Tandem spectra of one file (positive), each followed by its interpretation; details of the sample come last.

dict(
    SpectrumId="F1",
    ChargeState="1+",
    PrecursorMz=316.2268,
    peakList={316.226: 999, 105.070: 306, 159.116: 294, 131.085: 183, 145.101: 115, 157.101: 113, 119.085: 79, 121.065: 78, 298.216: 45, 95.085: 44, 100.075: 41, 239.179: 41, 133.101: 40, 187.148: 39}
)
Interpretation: Ion formula C20H30NO2+; adduct and structure open. CE 27.5.
Peak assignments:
  95.085 C7H11+
  100.075 C5H10NO+
  105.070 C8H9+
  119.085 C9H11+
  121.065 C8H9O+
  131.085 C10H11+
  133.101 C10H13+
  145.101 C11H13+
  157.101 C12H13+
  159.116 C12H15+
  187.148 C14H19+
  239.179 C18H23+ loss of C2H7NO2
  298.216 C20H28NO+ loss of H2O
  316.226 C20H30NO2+ precursor

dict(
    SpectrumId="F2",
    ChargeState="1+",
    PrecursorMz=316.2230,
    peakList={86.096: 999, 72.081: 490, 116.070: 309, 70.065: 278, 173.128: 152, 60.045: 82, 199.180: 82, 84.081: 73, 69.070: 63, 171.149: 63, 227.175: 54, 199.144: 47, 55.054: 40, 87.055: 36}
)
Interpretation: Ion C15H30N3O4+, likely [M+H]+ of C15H29N3O4; structure open. CE 27.5.
Peak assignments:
  55.054 C4H7+
  60.045 C2H6NO+
  69.070 C5H9+
  70.065 C4H8N+
  72.081 C4H10N+
  84.081 C5H10N+
  86.096 C5H12N+
  116.070 C5H10NO2+
  171.149 C9H19N2O+
  173.128 C8H17N2O2+
  199.144 C10H19N2O2+
  199.180 C11H23N2O+
  227.175 C12H23N2O2+ loss of C3H7NO2

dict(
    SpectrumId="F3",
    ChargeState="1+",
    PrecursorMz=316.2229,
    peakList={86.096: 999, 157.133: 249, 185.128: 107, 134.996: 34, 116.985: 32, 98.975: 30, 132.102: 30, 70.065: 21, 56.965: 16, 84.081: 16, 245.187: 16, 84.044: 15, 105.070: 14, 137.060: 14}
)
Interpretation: Ion C15H30N3O4+, likely [M+H]+ of C15H29N3O4; structure open. CE 27.5.
Ranked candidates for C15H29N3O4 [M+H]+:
  Ala-Ile-Ile, CCC(C)C(NC(=O)C(NC(=O)C(C)N)C(C)CC)C(=O)O 8%
  Ala-Ile-Leu, CCC(C)C(NC(=O)C(C)N)C(=O)NC(CC(C)C)C(=O)O 6%
  Ala-Leu-Ile, CCC(C)C(NC(=O)C(CC(C)C)NC(=O)C(C)N)C(=O)O 5%
  Ala-Leu-Leu, CC(C)CC(NC(=O)C(CC(C)C)NC(=O)C(C)N)C(=O)O 3%
  not listed 78%
Peak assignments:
  86.096 C5H12N+
  157.133 C8H17N2O+
  185.128 C9H17N2O2+

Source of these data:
Study organism: Manihot esculenta
Instrument: Q Exactive
Project: Reference metabolome of Manihot esculenta, several tissues, redundant spectra removed
